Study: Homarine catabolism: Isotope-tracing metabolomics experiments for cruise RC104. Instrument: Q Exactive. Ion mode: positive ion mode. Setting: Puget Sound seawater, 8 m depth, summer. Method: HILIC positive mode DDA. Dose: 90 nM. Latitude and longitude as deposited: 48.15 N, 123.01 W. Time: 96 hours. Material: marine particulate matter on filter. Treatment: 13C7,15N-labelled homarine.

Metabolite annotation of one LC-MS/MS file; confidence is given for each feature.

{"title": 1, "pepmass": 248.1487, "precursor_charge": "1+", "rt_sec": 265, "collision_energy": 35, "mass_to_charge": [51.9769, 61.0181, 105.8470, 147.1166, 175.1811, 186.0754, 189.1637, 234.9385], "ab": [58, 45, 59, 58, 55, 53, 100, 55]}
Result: No annotation.

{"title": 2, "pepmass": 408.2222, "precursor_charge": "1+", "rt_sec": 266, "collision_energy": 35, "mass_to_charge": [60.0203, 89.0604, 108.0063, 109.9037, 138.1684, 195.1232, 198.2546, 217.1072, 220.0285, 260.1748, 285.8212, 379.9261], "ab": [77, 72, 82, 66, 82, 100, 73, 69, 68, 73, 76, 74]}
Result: No confident match or formula.

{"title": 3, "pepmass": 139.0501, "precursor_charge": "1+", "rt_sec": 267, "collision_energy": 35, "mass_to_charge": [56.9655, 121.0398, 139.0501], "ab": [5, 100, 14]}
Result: C6H7N2O2+; most likely C6H6N2O2 as [M+H]+. No structure assigned.
Peak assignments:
- m/z 121.0398 C6H5N2O+ (H2O lost)
- m/z 139.0501 C6H7N2O2+ (precursor)
Ranked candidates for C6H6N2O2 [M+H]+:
- Urocanic acid, O=C(O)C=Cc1cnc[nH]1 0.49
- 2-aminonicotinic acid, Nc1ncccc1C(=O)O 0.08
- none of these 0.43

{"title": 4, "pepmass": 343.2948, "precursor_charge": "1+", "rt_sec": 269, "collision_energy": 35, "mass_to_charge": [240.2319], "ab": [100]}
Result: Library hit: Lauramidopropyl betaine; C19H38N2O3; [M+H]+; CCCCCCCCCCCC(=O)NCCC[N+](C)(C)CC(=O)[O-]. Chain, branch and double-bond positions are not determined. Belongs to Carboxylic acids and derivatives.
Peak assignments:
- m/z 240.2319 C15H30NO+

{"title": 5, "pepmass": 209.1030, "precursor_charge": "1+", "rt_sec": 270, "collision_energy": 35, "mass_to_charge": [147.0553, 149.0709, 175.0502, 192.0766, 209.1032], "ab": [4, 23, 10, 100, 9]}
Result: Ion formula C9H13N4O2+; adduct and structure open.
Peak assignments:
- m/z 147.0553 C8H7N2O+ (CH6N2O lost)
- m/z 149.0709 C8H9N2O+ (CH4N2O lost)
- m/z 192.0766 C9H10N3O2+ (NH3 lost)
- m/z 209.1032 C9H13N4O2+ (precursor)

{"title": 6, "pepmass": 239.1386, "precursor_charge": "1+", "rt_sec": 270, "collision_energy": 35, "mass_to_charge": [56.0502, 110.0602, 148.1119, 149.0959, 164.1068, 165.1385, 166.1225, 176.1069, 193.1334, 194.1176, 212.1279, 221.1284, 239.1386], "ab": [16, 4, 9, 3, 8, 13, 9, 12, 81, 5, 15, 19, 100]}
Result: Ion formula C12H19N2O3+; adduct and structure open. Likely class: Carboxylic acids and derivatives.
Peak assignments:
- m/z 56.0502 C3H6N+
- m/z 110.0602 C6H8NO+
- m/z 148.1119 C10H14N+ (C2H5NO3 lost)
- m/z 149.0959 C10H13O+ (C2H6N2O2 lost)
- m/z 164.1068 C10H14NO+ (C2H5NO2 lost)
- m/z 165.1385 C10H17N2+ (C2H2O3 lost)
- m/z 166.1225 C10H16NO+ (C2H3NO2 lost)
- m/z 176.1069 C11H14NO+ (CH5NO2 lost)
- m/z 193.1334 C11H17N2O+ (CH2O2 lost)
- m/z 194.1176 C11H16NO2+ (CH3NO lost)
- m/z 212.1279 C11H18NO3+ (HCN lost)
- m/z 221.1284 C12H17N2O2+ (H2O lost)
- m/z 239.1386 C12H19N2O3+ (precursor)

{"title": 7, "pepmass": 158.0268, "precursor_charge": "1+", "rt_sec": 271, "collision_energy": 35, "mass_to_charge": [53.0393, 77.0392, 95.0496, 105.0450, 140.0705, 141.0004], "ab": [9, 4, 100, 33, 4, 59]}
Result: [M+H]+, C6H7NO2S, N=S(=O)(O)c1ccccc1, Benzenesulfonamide [level 2].
Peak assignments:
- m/z 53.0393 C4H5+
- m/z 77.0392 C6H5+ phenyl
- m/z 95.0496 C6H7O+ (HNOS lost)
- m/z 141.0004 C6H5O2S+ (NH3 lost)

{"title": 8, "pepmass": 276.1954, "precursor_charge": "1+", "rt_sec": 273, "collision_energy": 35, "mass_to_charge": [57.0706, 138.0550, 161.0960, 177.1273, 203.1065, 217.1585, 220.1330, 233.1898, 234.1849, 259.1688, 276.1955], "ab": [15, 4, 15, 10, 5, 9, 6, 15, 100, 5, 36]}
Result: Ion formula C17H26NO2+; adduct and structure open.
Peak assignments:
- m/z 57.0706 C4H9+
- m/z 138.0550 C7H8NO2+
- m/z 161.0960 C11H13O+
- m/z 177.1273 C12H17O+ (C5H9NO lost)
- m/z 203.1065 C13H15O2+ (C4H11N lost)
- m/z 217.1585 C15H21O+ (C2H5NO lost)
- m/z 220.1330 C13H18NO2+ (C4H8 lost)
- m/z 233.1898 C16H25O+ (HNCO lost)
- m/z 234.1849 C15H24NO+ (C2H2O lost)
- m/z 259.1688 C17H23O2+ (NH3 lost)
- m/z 276.1955 C17H26NO2+ (precursor)
Ranked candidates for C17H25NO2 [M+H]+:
- CC(C)(C)c1cc(C2CC(=O)N2)cc(C(C)(C)C)c1O (in silico) 0.10
- 3-(3,5-ditert-butyl-2-hydroxyphenyl)prop-2-enamide, CC(C)(C)c1cc(C=CC(N)=O)c(O)c(C(C)(C)C)c1 0.03
- none of these 0.87

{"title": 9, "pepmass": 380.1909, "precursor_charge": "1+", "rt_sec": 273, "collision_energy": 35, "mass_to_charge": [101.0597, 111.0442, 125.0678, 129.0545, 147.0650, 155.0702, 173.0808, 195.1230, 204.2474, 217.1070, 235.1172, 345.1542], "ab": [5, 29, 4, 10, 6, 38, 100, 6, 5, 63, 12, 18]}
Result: Ion formula C16H30NO9+; adduct and structure open. Likely class: Carboxylic acids and derivatives.
Peak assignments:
- m/z 101.0597 C5H9O2+
- m/z 111.0442 C6H7O2+
- m/z 129.0545 C6H9O3+
- m/z 147.0650 C6H11O4+
- m/z 155.0702 C8H11O3+
- m/z 173.0808 C8H13O4+
- m/z 195.1230 C8H19O5+
- m/z 217.1070 C10H17O5+
- m/z 235.1172 C10H19O6+
- m/z 345.1542 C16H25O8+ (H2O + NH3 lost)

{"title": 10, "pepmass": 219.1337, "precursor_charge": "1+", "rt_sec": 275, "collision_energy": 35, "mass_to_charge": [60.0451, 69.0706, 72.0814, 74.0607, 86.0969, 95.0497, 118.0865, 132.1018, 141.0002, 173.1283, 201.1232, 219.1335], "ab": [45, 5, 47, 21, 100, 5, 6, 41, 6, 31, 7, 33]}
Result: C9H19N2O4+; most likely C9H18N2O4 as [M+H]+. No structure assigned. Likely class: Carboxylic acids and derivatives.
Peak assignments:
- m/z 60.0451 C2H6NO+
- m/z 69.0706 C5H9+
- m/z 72.0814 C4H10N+
- m/z 74.0607 C3H8NO+
- m/z 86.0969 C5H12N+
- m/z 95.0497 C6H7O+
- m/z 118.0865 C5H12NO2+
- m/z 132.1018 C6H14NO2+ (C3H5NO2 lost)
- m/z 173.1283 C8H17N2O2+ (CH2O2 lost)
- m/z 201.1232 C9H17N2O3+ (H2O lost)
- m/z 219.1335 C9H19N2O4+ (precursor)

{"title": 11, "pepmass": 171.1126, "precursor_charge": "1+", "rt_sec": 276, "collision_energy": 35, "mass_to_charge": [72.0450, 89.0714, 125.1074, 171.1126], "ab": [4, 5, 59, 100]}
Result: C8H15N2O2+; most likely C8H14N2O2 as [M+H]+. No structure assigned. Likely class: Carboxylic acids and derivatives.
Peak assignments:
- m/z 72.0450 C3H6NO+ (C5H9NO lost)
- m/z 89.0714 C3H9N2O+ (C5H6O lost)
- m/z 125.1074 C7H13N2+ (CH2O2 lost)
- m/z 171.1126 C8H15N2O2+ (precursor)

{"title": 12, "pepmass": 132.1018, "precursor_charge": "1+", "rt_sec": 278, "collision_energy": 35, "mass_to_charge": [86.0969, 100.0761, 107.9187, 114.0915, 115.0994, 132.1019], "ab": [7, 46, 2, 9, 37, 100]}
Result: C6H14NO2+; most likely C6H13NO2 as [M+H]+. No structure assigned.
Peak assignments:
- m/z 86.0969 C5H12N+ (CH2O2 lost)
- m/z 100.0761 C5H10NO+ (CH4O lost)
- m/z 114.0915 C6H12NO+ (H2O lost)
- m/z 132.1019 C6H14NO2+ (precursor)
Ranked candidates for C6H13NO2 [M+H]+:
- 4-ethyl-4-oxidomorpholin-4-ium, CC[N+]1([O-])CCOCC1 0.10
- 1-nitrohexane, CCCCCC[N+](=O)[O-] 0.04
- none of these 0.86
